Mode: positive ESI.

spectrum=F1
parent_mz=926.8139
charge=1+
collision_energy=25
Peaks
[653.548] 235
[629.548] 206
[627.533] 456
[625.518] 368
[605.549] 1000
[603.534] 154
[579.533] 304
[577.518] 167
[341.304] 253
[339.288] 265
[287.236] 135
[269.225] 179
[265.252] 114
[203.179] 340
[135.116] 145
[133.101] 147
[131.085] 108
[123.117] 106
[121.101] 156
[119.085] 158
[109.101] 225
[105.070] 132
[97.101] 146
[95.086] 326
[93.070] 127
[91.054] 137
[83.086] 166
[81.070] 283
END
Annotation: Lipid: TG 56:5 (C59H104O6, [M+NH4]+). tR 1019 s.
Annotated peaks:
- 627.533 = C41H71O4+
- 625.518 = C41H69O4+
- 603.534 = C39H71O4+
- 577.518 = C37H69O4+
- 203.179 = C15H23+
- 135.116 = C10H15+
- 133.101 = C10H13+
- 131.085 = C10H11+
- 123.117 = C9H15+
- 121.101 = C9H13+
- 119.085 = C9H11+
- 109.101 = C8H13+
- 105.070 = C8H9+
- 97.101 = C7H13+
- 95.086 = C7H11+
- 93.070 = C7H9+
- 91.054 = C7H7+
- 83.086 = C6H11+
- 81.070 = C6H9+

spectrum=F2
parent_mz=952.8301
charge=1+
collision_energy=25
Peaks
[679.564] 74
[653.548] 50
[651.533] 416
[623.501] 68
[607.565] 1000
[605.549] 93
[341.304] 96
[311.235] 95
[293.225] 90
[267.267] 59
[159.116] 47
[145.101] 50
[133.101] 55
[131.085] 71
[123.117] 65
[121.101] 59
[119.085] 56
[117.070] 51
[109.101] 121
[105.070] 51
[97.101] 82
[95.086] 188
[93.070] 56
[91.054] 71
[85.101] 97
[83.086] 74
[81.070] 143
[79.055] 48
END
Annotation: Lipid: TG 58:6 (C61H106O6, [M+NH4]+). tR 1020 s.
Annotated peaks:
- 607.565 = C39H75O4+
- 145.101 = C11H13+
- 133.101 = C10H13+
- 131.085 = C10H11+
- 123.117 = C9H15+
- 121.101 = C9H13+
- 119.085 = C9H11+
- 117.070 = C9H9+
- 109.101 = C8H13+
- 105.070 = C8H9+
- 97.101 = C7H13+
- 95.086 = C7H11+
- 93.070 = C7H9+
- 91.054 = C7H7+
- 85.101 = C6H13+
- 83.086 = C6H11+
- 81.070 = C6H9+
- 79.055 = C6H7+

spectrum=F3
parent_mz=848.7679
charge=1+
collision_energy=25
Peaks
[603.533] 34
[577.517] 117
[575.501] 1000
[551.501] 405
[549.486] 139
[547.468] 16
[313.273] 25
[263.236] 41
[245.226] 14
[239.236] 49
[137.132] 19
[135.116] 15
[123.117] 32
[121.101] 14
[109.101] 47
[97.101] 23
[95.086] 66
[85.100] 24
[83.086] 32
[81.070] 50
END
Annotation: Lipid: TG 50:2 (C53H98O6, [M+NH4]+). Only the total of carbons and double bonds is known. tR 1020 s.
Annotated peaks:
- 109.101 = C8H13+
- 95.086 = C7H11+
- 81.070 = C6H9+

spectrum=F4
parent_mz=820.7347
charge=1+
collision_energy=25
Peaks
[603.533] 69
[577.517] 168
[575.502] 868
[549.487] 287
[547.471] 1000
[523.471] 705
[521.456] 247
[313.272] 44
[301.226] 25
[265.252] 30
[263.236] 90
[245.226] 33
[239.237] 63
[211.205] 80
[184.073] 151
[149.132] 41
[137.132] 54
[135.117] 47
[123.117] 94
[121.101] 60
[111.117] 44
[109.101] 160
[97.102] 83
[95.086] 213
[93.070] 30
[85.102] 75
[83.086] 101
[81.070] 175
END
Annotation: [M+NH4]+ of TG 48:2, C51H94O6 (rule-based lipid annotation). tR 1022 s.
Annotated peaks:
- 575.502 = C37H67O4+
- 549.487 = C35H65O4+
- 547.471 = C35H63O4+
- 523.471 = C33H63O4+
- 521.456 = C33H61O4+
- 239.237 = C16H31O+
- 211.205 = C14H27O+
- 149.132 = C11H17+
- 137.132 = C10H17+
- 135.117 = C10H15+
- 123.117 = C9H15+
- 121.101 = C9H13+
- 111.117 = C8H15+
- 109.101 = C8H13+
- 97.102 = C7H13+
- 95.086 = C7H11+
- 85.102 = C6H13+
- 83.086 = C6H11+
- 81.070 = C6H9+

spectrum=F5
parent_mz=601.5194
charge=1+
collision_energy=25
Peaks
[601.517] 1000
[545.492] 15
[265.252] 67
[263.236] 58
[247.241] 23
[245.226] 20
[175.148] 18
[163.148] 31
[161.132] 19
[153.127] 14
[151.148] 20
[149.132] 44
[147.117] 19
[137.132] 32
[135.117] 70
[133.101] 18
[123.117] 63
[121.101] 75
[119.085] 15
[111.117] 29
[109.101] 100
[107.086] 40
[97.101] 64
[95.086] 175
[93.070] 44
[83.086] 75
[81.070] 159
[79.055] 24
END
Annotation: C39H69O4+; most likely C39H70O5 as [M+H-H2O]+. No structure assigned. tR 1022 s.
Annotated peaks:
- 601.517 = C39H69O4+ (precursor)
- 545.492 = C36H65O3+ loss of C3H4O
- 245.226 = C18H29+
- 175.148 = C13H19+
- 163.148 = C12H19+
- 161.132 = C12H17+
- 153.127 = C10H17O+
- 151.148 = C11H19+
- 149.132 = C11H17+
- 147.117 = C11H15+
- 137.132 = C10H17+
- 135.117 = C10H15+
- 133.101 = C10H13+
- 123.117 = C9H15+
- 121.101 = C9H13+
- 119.085 = C9H11+
- 111.117 = C8H15+
- 109.101 = C8H13+
- 107.086 = C8H11+
- 97.101 = C7H13+
- 95.086 = C7H11+
- 93.070 = C7H9+
- 83.086 = C6H11+
- 81.070 = C6H9+
- 79.055 = C6H7+

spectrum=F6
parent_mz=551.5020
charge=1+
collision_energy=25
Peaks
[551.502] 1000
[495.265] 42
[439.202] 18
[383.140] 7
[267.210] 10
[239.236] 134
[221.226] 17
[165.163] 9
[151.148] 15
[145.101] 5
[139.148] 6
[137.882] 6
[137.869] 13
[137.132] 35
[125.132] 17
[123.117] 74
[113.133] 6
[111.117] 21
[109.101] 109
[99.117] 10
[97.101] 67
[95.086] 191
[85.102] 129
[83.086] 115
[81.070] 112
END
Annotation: The ion is C35H67O4+. tR 1023 s.
Annotated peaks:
- 551.502 = C35H67O4+ (precursor)
- 267.210 = C20H27+
- 239.236 = C16H31O+
- 221.226 = C16H29+
- 165.163 = C12H21+
- 151.148 = C11H19+
- 137.132 = C10H17+
- 125.132 = C9H17+
- 123.117 = C9H15+
- 111.117 = C8H15+
- 109.101 = C8H13+
- 99.117 = C7H15+
- 97.101 = C7H13+
- 95.086 = C7H11+
- 85.102 = C6H13+
- 83.086 = C6H11+
- 81.070 = C6H9+

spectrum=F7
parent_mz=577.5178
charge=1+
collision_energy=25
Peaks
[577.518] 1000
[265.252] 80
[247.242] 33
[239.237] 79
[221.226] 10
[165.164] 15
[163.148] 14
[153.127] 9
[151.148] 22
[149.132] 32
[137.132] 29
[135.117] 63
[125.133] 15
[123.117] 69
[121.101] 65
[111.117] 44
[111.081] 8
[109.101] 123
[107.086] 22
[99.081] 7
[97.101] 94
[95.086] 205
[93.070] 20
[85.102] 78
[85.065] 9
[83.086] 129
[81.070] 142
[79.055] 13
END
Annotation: The ion is C37H69O4+. Class: Glycerolipids. tR 1024 s.
Annotated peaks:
- 577.518 = C37H69O4+ (precursor)
- 265.252 = C18H33O+
- 247.242 = C18H31+
- 239.237 = C16H31O+
- 221.226 = C16H29+
- 165.164 = C12H21+
- 163.148 = C12H19+
- 153.127 = C10H17O+
- 151.148 = C11H19+
- 149.132 = C11H17+
- 137.132 = C10H17+
- 135.117 = C10H15+
- 125.133 = C9H17+
- 123.117 = C9H15+
- 121.101 = C9H13+
- 111.117 = C8H15+
- 109.101 = C8H13+
- 107.086 = C8H11+
- 97.101 = C7H13+
- 95.086 = C7H11+
- 93.070 = C7H9+
- 85.102 = C6H13+
- 85.065 = C5H9O+
- 83.086 = C6H11+
- 81.070 = C6H9+
- 79.055 = C6H7+

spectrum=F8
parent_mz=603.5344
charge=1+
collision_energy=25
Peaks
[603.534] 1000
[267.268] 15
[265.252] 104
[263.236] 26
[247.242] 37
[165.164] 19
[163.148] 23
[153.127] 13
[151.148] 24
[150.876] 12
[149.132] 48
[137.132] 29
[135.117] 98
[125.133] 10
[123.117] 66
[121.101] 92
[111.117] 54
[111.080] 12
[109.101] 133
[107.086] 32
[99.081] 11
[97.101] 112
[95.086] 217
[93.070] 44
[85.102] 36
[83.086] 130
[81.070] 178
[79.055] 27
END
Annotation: The ion is C39H71O4+. tR 1024 s.
Annotated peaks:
- 603.534 = C39H71O4+ (precursor)
- 265.252 = C18H33O+
- 247.242 = C18H31+
- 165.164 = C12H21+
- 163.148 = C12H19+
- 153.127 = C10H17O+
- 151.148 = C11H19+
- 149.132 = C11H17+
- 137.132 = C10H17+
- 135.117 = C10H15+
- 125.133 = C9H17+
- 123.117 = C9H15+
- 121.101 = C9H13+
- 111.117 = C8H15+
- 111.080 = C7H11O+
- 109.101 = C8H13+
- 107.086 = C8H11+
- 99.081 = C6H11O+
- 97.101 = C7H13+
- 95.086 = C7H11+
- 93.070 = C7H9+
- 85.102 = C6H13+
- 83.086 = C6H11+
- 81.070 = C6H9+
- 79.055 = C6H7+

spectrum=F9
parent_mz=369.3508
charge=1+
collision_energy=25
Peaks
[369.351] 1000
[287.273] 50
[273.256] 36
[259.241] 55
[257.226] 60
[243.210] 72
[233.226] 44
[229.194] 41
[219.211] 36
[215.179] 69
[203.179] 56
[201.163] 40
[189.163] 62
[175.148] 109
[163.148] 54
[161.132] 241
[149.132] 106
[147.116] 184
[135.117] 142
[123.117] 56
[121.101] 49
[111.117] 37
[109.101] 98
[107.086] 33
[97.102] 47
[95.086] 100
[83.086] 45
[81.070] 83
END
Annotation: The ion is C27H45+. tR 1025 s.
Annotated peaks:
- 369.351 = C27H45+ (precursor)
- 259.241 = C19H31+ loss of C8H14
- 257.226 = C19H29+ loss of C8H16
- 233.226 = C17H29+ loss of C10H16
- 219.211 = C16H27+ loss of C11H18
- 215.179 = C16H23+ loss of C11H22
- 203.179 = C15H23+ loss of C12H22
- 201.163 = C15H21+ loss of C12H24
- 189.163 = C14H21+ loss of C13H24
- 175.148 = C13H19+ loss of C14H26
- 163.148 = C12H19+
- 161.132 = C12H17+
- 149.132 = C11H17+
- 147.116 = C11H15+
- 135.117 = C10H15+
- 123.117 = C9H15+
- 121.101 = C9H13+
- 111.117 = C8H15+
- 109.101 = C8H13+
- 107.086 = C8H11+
- 97.102 = C7H13+
- 95.086 = C7H11+
- 83.086 = C6H11+
- 81.070 = C6H9+

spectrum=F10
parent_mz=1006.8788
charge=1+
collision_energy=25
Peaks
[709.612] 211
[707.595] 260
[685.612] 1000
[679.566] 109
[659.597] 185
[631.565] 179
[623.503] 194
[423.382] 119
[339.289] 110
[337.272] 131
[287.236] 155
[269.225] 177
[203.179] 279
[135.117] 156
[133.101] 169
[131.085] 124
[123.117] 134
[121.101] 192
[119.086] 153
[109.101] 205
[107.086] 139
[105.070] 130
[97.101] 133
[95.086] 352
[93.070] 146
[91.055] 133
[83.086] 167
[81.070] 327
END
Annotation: triacylglycerol; TG 62:7; C65H112O6; [M+NH4]+. tR 1025 s.
Annotated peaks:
- 709.612 = C47H81O4+
- 685.612 = C45H81O4+
- 679.566 = C45H75O4+
- 659.597 = C43H79O4+
- 631.565 = C41H75O4+
- 623.503 = C41H67O4+
- 423.382 = C27H51O3+
- 339.289 = C21H39O3+
- 203.179 = C15H23+
- 135.117 = C10H15+
- 133.101 = C10H13+
- 131.085 = C10H11+
- 123.117 = C9H15+
- 121.101 = C9H13+
- 119.086 = C9H11+
- 109.101 = C8H13+
- 107.086 = C8H11+
- 105.070 = C8H9+
- 97.101 = C7H13+
- 95.086 = C7H11+
- 93.070 = C7H9+
- 91.055 = C7H7+
- 83.086 = C6H11+
- 81.070 = C6H9+

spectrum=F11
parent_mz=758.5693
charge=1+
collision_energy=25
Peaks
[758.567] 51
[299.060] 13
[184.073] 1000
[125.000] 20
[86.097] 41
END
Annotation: [M+H]+ of PC 34:2, C42H80NO8P. tR 1025 s.
Annotated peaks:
- 758.567 = C42H81NO8P+ (precursor)
- 184.073 = C5H15NO4P+
- 86.097 = C5H12N+

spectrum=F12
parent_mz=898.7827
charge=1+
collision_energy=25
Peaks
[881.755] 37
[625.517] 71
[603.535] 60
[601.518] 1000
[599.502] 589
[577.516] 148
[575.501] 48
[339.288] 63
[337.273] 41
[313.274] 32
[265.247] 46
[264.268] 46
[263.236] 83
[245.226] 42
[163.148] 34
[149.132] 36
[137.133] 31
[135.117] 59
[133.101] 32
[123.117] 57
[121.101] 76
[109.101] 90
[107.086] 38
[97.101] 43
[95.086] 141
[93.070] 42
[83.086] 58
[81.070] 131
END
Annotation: Lipid: TG 54:5 (C57H100O6, [M+NH4]+). tR 1025 s.
Annotated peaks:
- 603.535 = C39H71O4+
- 601.518 = C39H69O4+
- 599.502 = C39H67O4+
- 337.273 = C21H37O3+
- 264.268 = C18H34N+
- 245.226 = C18H29+
- 135.117 = C10H15+
- 123.117 = C9H15+
- 121.101 = C9H13+
- 109.101 = C8H13+
- 97.101 = C7H13+
- 95.086 = C7H11+
- 93.070 = C7H9+
- 83.086 = C6H11+
- 81.070 = C6H9+

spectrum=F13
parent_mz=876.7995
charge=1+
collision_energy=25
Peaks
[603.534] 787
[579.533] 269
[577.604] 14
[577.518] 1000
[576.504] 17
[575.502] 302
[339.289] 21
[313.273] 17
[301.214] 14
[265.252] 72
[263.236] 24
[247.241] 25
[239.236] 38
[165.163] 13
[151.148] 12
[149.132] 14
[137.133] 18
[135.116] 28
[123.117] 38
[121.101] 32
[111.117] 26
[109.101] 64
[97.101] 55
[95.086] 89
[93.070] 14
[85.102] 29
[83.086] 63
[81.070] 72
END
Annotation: Lipid: TG 52:2 (C55H102O6, [M+NH4]+). tR 1026 s.
Annotated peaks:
- 603.534 = C39H71O4+
- 575.502 = C37H67O4+
- 265.252 = C18H33O+
- 109.101 = C8H13+
- 97.101 = C7H13+
- 95.086 = C7H11+
- 83.086 = C6H11+
- 81.070 = C6H9+

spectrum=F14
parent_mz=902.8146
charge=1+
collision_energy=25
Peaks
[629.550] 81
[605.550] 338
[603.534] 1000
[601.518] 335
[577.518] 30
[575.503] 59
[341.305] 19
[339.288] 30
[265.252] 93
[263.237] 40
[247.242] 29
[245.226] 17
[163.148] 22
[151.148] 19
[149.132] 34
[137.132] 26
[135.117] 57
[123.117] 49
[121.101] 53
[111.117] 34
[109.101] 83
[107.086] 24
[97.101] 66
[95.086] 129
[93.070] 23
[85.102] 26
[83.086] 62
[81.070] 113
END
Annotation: triacylglycerol; TG 54:3; C57H104O6; [M+NH4]+. Only the total of carbons and double bonds is known. tR 1026 s.
Annotated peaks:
- 629.550 = C41H73O4+
- 605.550 = C39H73O4+
- 603.534 = C39H71O4+
- 601.518 = C39H69O4+
- 575.503 = C37H67O4+
- 263.237 = C18H31O+
- 135.117 = C10H15+
- 123.117 = C9H15+
- 121.101 = C9H13+
- 109.101 = C8H13+
- 97.101 = C7H13+
- 95.086 = C7H11+
- 83.086 = C6H11+
- 81.070 = C6H9+

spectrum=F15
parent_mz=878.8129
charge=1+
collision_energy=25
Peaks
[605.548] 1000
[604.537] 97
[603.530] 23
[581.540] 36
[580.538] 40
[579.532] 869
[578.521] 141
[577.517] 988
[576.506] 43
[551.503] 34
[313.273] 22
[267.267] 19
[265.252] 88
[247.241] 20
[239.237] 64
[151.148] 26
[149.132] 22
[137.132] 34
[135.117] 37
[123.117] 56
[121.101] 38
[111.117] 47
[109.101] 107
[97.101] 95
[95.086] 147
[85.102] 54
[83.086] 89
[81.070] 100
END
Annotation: [M+NH4]+ of TG 52:1, C55H104O6 (rule-based lipid annotation). Sum composition; the individual chains are not resolved. tR 1026 s.
Annotated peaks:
- 239.237 = C16H31O+
- 123.117 = C9H15+
- 111.117 = C8H15+
- 109.101 = C8H13+
- 97.101 = C7H13+
- 95.086 = C7H11+
- 85.102 = C6H13+
- 83.086 = C6H11+
- 81.070 = C6H9+

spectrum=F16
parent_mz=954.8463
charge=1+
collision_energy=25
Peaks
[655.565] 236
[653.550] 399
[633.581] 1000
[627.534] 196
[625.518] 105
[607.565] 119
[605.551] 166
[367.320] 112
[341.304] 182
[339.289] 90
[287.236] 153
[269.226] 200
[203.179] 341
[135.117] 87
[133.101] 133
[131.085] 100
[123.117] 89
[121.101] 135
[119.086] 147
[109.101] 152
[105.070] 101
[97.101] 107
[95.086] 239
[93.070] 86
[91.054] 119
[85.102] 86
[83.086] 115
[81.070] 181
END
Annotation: triacylglycerol; TG 58:5; C61H108O6; [M+NH4]+. Only the total of carbons and double bonds is known. tR 1026 s.
Annotated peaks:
- 655.565 = C43H75O4+
- 653.550 = C43H73O4+
- 633.581 = C41H77O4+
- 627.534 = C41H71O4+
- 625.518 = C41H69O4+
- 607.565 = C39H75O4+
- 605.551 = C39H73O4+
- 367.320 = C23H43O3+
- 341.304 = C21H41O3+
- 339.289 = C21H39O3+
- 287.236 = C20H31O+
- 203.179 = C15H23+
- 135.117 = C10H15+
- 133.101 = C10H13+
- 131.085 = C10H11+
- 123.117 = C9H15+
- 121.101 = C9H13+
- 119.086 = C9H11+
- 109.101 = C8H13+
- 105.070 = C8H9+
- 97.101 = C7H13+
- 95.086 = C7H11+
- 93.070 = C7H9+
- 91.054 = C7H7+
- 85.102 = C6H13+
- 83.086 = C6H11+
- 81.070 = C6H9+

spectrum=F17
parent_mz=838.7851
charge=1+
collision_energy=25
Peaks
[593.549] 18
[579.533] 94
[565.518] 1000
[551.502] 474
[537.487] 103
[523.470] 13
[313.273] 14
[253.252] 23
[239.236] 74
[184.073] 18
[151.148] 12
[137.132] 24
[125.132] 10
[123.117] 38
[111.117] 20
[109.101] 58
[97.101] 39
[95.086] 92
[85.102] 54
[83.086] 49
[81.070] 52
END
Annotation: Level 3: TG 49:0 | C52H100O6 | [M+NH4]+. tR 1026 s.
Annotated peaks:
- 551.502 = C35H67O4+
- 537.487 = C34H65O4+
- 109.101 = C8H13+
- 95.086 = C7H11+
- 85.102 = C6H13+
- 83.086 = C6H11+
- 81.070 = C6H9+

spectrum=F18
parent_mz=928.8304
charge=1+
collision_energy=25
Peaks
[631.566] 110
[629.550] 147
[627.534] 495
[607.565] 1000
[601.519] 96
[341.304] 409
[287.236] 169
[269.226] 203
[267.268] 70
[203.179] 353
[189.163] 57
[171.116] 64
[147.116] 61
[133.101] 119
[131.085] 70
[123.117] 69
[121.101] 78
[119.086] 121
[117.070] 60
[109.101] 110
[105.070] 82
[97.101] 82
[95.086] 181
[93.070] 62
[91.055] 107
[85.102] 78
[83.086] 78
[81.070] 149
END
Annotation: triacylglycerol; TG 56:4; C59H106O6; [M+NH4]+. tR 1026 s.
Annotated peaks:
- 631.566 = C41H75O4+
- 629.550 = C41H73O4+
- 627.534 = C41H71O4+
- 607.565 = C39H75O4+
- 601.519 = C39H69O4+
- 203.179 = C15H23+
- 171.116 = C13H15+
- 147.116 = C11H15+
- 133.101 = C10H13+
- 131.085 = C10H11+
- 123.117 = C9H15+
- 121.101 = C9H13+
- 119.086 = C9H11+
- 117.070 = C9H9+
- 109.101 = C8H13+
- 105.070 = C8H9+
- 97.101 = C7H13+
- 95.086 = C7H11+
- 93.070 = C7H9+
- 91.055 = C7H7+
- 85.102 = C6H13+
- 83.086 = C6H11+
- 81.070 = C6H9+

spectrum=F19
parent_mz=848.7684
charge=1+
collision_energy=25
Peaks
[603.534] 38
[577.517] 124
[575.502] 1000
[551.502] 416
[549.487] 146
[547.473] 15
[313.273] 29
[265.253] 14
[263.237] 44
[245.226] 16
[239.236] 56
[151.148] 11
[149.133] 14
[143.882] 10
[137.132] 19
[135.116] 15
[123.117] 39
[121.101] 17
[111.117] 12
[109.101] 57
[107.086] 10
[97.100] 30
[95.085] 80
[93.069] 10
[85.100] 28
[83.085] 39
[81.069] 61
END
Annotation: Lipid: TG 50:2 (C53H98O6, [M+NH4]+). tR 1026 s.
Annotated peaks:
- 549.487 = C35H65O4+
- 263.237 = C18H31O+
- 109.101 = C8H13+
- 81.069 = C6H9+

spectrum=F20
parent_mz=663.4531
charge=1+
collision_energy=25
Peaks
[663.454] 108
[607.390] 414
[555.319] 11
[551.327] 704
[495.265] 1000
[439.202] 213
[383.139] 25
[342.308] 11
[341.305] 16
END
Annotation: Neutral formula C42H63O4P ([M+H]+); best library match Tris(2,4-di-tert-butylphenyl)phosphate, SMILES CC(C)(C)c1ccc(OP(=O)(Oc2ccc(C(C)(C)C)cc2C(C)(C)C)Oc2ccc(C(C)(C)C)cc2C(C)(C)C)c(C(C)(C)C)c1. tR 1028 s.
Annotated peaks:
- 663.454 = C42H64O4P+ (precursor)
- 607.390 = C38H56O4P+ loss of C4H8
- 551.327 = C34H48O4P+ loss of C8H16
- 495.265 = C30H40O4P+ loss of C12H24

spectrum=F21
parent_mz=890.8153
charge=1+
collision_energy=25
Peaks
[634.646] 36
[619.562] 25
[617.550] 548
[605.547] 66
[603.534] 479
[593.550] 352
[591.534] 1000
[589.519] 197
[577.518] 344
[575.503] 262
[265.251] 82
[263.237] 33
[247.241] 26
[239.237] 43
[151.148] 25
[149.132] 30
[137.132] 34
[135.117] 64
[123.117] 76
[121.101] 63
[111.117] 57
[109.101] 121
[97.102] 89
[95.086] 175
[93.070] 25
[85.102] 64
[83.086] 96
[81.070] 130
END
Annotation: Lipid: TG 53:2 (C56H104O6, [M+NH4]+). tR 1028 s.
Annotated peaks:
- 617.550 = C40H73O4+
- 603.534 = C39H71O4+
- 593.550 = C38H73O4+
- 591.534 = C38H71O4+
- 589.519 = C38H69O4+
- 577.518 = C37H69O4+
- 575.503 = C37H67O4+
- 239.237 = C16H31O+
- 135.117 = C10H15+
- 123.117 = C9H15+
- 121.101 = C9H13+
- 111.117 = C8H15+
- 109.101 = C8H13+
- 97.102 = C7H13+
- 95.086 = C7H11+
- 85.102 = C6H13+
- 83.086 = C6H11+
- 81.070 = C6H9+

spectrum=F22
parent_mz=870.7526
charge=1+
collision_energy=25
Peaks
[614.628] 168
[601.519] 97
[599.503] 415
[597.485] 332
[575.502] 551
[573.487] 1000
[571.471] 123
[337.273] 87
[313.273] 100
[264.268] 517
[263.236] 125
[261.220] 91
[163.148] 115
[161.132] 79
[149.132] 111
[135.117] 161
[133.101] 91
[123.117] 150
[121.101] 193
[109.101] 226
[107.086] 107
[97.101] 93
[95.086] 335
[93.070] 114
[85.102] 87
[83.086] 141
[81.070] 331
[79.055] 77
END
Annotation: Tentative composition C55H100NO6+. tR 1029 s.
Annotated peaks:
- 601.519 = C39H69O4+
- 599.503 = C39H67O4+
- 575.502 = C37H67O4+
- 573.487 = C37H65O4+
- 337.273 = C21H37O3+
- 313.273 = C19H37O3+
- 263.236 = C18H31O+
- 163.148 = C12H19+
- 161.132 = C12H17+
- 149.132 = C11H17+
- 135.117 = C10H15+
- 133.101 = C10H13+
- 123.117 = C9H15+
- 121.101 = C9H13+
- 109.101 = C8H13+
- 107.086 = C8H11+
- 97.101 = C7H13+
- 95.086 = C7H11+
- 93.070 = C7H9+
- 85.102 = C6H13+
- 83.086 = C6H11+
- 81.070 = C6H9+
- 79.055 = C6H7+

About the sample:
MS platform: Thermo Q Exactive Plus Orbitrap
Study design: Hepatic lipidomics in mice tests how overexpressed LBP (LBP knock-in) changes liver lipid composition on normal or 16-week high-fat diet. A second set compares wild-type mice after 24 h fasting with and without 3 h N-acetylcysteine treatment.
Method: positive mode, reversed phase C18
Run type: pooled QC
This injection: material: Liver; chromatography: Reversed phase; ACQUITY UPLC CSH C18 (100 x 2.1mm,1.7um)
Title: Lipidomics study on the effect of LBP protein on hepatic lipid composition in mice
